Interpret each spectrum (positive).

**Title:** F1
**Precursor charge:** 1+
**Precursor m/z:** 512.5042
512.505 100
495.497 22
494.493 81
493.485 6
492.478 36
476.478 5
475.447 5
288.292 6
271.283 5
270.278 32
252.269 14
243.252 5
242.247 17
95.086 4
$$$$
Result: Ion C32H66NO3+, likely [M+H]+ of C32H65NO3; structure open. Estimated probability 0.97. Elutes at 9.4 min.
Peak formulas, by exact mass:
  95.086 = C7H11+
  242.247 = C15H32NO+
  252.269 = C17H34N+
  270.278 = C17H36NO+
  494.493 = C32H64NO2+
  512.505 = C32H66NO3+ precursor

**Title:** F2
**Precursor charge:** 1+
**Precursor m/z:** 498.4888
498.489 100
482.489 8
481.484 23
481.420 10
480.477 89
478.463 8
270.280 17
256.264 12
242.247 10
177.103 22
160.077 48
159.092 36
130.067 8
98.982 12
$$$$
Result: Ion C31H64NO3+, likely [M+H]+ of C31H63NO3; structure open. Estimated probability 0.97. Elutes at 9.2 min.
Peak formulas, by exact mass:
  242.247 = C15H32NO+
  256.264 = C16H34NO+
  270.280 = C17H36NO+
  480.477 = C31H62NO2+
  498.489 = C31H64NO3+ precursor

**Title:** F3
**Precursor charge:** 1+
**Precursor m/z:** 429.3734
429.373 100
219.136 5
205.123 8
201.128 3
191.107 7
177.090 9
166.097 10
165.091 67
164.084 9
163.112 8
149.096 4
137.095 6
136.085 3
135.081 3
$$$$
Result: Composition C29H49O2+; not identified further. Estimated probability 0.98. Elutes at 9.7 min.
Structure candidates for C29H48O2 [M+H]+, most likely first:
  Cc1c(C)c2c(c(C)c1O)CCC(C)(C=CCC(C)CCCC(C)CCCC(C)C)O2, p=0.26
  other, p=0.74
Peak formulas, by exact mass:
  149.096 = C10H13O+
  163.112 = C11H15O+
  164.084 = C10H12O2+•
  165.091 = C10H13O2+
  177.090 = C11H13O2+
  191.107 = C12H15O2+
  205.123 = C13H17O2+
  429.373 = C29H49O2+ precursor

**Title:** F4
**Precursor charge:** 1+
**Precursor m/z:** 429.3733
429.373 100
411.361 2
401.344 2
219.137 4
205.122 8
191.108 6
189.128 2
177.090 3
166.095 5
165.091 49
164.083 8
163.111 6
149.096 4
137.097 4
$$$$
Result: Composition C29H49O2+; not identified further. Estimated probability 0.96. Elutes at 9.7 min.
Peak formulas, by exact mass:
  137.097 = C9H13O+
  149.096 = C10H13O+
  163.111 = C11H15O+
  164.083 = C10H12O2+•
  165.091 = C10H13O2+
  177.090 = C11H13O2+
  191.108 = C12H15O2+
  205.122 = C13H17O2+
  219.137 = C14H19O2+
  401.344 = C27H45O2+
  411.361 = C29H47O+
  429.373 = C29H49O2+ precursor

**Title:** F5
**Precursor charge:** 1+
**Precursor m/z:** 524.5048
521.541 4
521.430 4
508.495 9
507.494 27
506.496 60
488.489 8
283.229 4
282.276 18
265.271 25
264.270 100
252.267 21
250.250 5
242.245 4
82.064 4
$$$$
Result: Cer 18:1;O2/15:0, C33H65NO3, [M+H]+; ceramide by its class-specific fragments. Elutes at 9.5 min.
Peak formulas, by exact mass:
  252.267 = C17H34N+
  264.270 = C18H34N+
  506.496 = C33H64NO2+

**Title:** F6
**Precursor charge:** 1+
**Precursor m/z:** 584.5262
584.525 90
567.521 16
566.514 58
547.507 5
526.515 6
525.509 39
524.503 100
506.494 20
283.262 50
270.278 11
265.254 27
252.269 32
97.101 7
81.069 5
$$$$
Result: Ion C35H70NO5+, likely [M+H]+ of C35H69NO5; structure open. Estimated probability 0.94. Elutes at 9.6 min.
Peak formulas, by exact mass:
  81.069 = C6H9+
  97.101 = C7H13+
  252.269 = C17H34N+
  265.254 = C18H33O+
  270.278 = C17H36NO+
  283.262 = C18H35O2+
  506.494 = C33H64NO2+
  524.503 = C33H66NO3+
  566.514 = C35H68NO4+
  584.525 = C35H70NO5+ precursor

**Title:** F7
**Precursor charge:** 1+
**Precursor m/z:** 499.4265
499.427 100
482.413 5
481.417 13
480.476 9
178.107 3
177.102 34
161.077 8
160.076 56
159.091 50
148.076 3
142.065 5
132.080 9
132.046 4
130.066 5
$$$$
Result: [M+H]+ of C32H54N2O2. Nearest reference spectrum N-behenoyl-5-hydroxytryptamide, CCCCCCCCCCCCCCCCCCCCCC(=O)NCCc1c[nH]c2ccc(O)cc12; the fit is partial, so an isomer is as likely. Branching and double-bond position are not determined by this spectrum. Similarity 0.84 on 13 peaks. Elutes at 9.2 min.
Peak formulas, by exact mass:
  132.080 = C9H10N+
  142.065 = C10H8N+
  148.076 = C9H10NO+
  159.091 = C10H11N2+
  160.076 = C10H10NO+
  177.102 = C10H13N2O+
  481.417 = C32H53N2O+
  499.427 = C32H55N2O2+ precursor

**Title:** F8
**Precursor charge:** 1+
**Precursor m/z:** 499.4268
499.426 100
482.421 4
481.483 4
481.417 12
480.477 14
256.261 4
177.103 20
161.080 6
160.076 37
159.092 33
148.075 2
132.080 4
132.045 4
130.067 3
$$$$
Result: [M+H]+ of C32H54N2O2. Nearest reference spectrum N-behenoyl-5-hydroxytryptamide, CCCCCCCCCCCCCCCCCCCCCC(=O)NCCc1c[nH]c2ccc(O)cc12; the fit is partial, so an isomer is as likely. Branching and double-bond position are not determined by this spectrum. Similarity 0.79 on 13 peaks. Elutes at 9.2 min.
Peak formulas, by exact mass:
  132.045 = C8H6NO+
  148.075 = C9H10NO+
  159.092 = C10H11N2+
  160.076 = C10H10NO+
  177.103 = C10H13N2O+
  481.417 = C32H53N2O+

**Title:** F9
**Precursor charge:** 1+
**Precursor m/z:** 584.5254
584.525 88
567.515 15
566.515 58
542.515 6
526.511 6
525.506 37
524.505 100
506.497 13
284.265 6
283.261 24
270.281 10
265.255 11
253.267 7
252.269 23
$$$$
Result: Ion C35H70NO5+, likely [M+H]+ of C35H69NO5; structure open. Estimated probability 0.96. Elutes at 9.6 min.
Peak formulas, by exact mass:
  252.269 = C17H34N+
  270.281 = C17H36NO+
  283.261 = C18H35O2+
  524.505 = C33H66NO3+
  542.515 = C33H68NO4+
  566.515 = C35H68NO4+
  584.525 = C35H70NO5+ precursor

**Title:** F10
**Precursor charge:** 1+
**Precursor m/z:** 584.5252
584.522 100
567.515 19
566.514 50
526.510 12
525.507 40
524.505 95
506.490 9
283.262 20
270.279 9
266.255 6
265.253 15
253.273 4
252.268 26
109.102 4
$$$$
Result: Ion C35H70NO5+, likely [M+H]+ of C35H69NO5; structure open. Estimated probability 0.96. Elutes at 9.6 min.
Peak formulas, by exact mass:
  109.102 = C8H13+
  252.268 = C17H34N+
  265.253 = C18H33O+
  270.279 = C17H36NO+
  283.262 = C18H35O2+
  506.490 = C33H64NO2+
  524.505 = C33H66NO3+
  566.514 = C35H68NO4+
  584.522 = C35H70NO5+ precursor

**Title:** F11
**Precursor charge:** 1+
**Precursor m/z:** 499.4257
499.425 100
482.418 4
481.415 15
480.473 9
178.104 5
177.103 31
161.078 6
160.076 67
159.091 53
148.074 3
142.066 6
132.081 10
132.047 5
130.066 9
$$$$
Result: Level 3: C32H54N2O2 | [M+H]+ | N-behenoyl-5-hydroxytryptamide or isomer | CCCCCCCCCCCCCCCCCCCCCC(=O)NCCc1c[nH]c2ccc(O)cc12 Branching and double-bond position are not determined by this spectrum. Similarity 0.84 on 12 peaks. Elutes at 9.2 min.
Peak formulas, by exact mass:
  130.066 = C9H8N+
  132.081 = C9H10N+
  159.091 = C10H11N2+
  160.076 = C10H10NO+
  177.103 = C10H13N2O+
  481.415 = C32H53N2O+
  499.425 = C32H55N2O2+ precursor

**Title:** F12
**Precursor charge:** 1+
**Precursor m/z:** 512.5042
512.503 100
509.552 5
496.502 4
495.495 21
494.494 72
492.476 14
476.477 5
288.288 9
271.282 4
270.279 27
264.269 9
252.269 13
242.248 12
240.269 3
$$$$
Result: Ion C32H66NO3+, likely [M+H]+ of C32H65NO3; structure open. Likely class: Sphingolipids. Estimated probability 0.97. Elutes at 9.3 min.
Peak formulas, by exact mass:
  240.269 = C16H34N+
  242.248 = C15H32NO+
  252.269 = C17H34N+
  264.269 = C18H34N+
  270.279 = C17H36NO+
  288.288 = C17H38NO2+
  494.494 = C32H64NO2+
  512.503 = C32H66NO3+ precursor

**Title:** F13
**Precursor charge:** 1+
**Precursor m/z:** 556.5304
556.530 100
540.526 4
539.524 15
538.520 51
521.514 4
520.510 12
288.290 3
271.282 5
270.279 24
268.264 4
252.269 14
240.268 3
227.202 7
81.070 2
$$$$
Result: Ion C34H70NO4+, likely [M+H]+ of C34H69NO4; structure open. Estimated probability 0.98. Elutes at 9.3 min.
Peak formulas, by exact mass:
  81.070 = C6H9+
  227.202 = C14H27O2+
  240.268 = C16H34N+
  252.269 = C17H34N+
  268.264 = C17H34NO+
  270.279 = C17H36NO+
  288.290 = C17H38NO2+
  520.510 = C34H66NO2+
  538.520 = C34H68NO3+
  556.530 = C34H70NO4+ precursor

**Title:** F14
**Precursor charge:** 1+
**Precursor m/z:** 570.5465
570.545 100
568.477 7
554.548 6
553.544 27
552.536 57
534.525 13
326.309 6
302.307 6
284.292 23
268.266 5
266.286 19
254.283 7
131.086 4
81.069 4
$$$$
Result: Lipid Cer 35:0;O3 (C35H71NO4, [M+H]+); chains and positions are not fixed. Estimated probability 0.94. Elutes at 9.6 min.
Peak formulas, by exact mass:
  81.069 = C6H9+
  131.086 = C10H11+
  254.283 = C17H36N+
  302.307 = C18H40NO2+
  534.525 = C35H68NO2+
  552.536 = C35H70NO3+
  570.545 = C35H72NO4+ precursor

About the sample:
Organism or sample type: Homo sapiens
Instrument: maXis impact HD
Preparation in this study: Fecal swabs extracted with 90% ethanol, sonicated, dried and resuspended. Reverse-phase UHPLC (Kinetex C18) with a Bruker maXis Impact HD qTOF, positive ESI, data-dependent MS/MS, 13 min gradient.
Extract: 90% ethanol-water
Method: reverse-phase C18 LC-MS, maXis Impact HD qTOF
Material: stool (fecal swab)
Dataset: American Gut Phase 1 - Metabolomics
Repository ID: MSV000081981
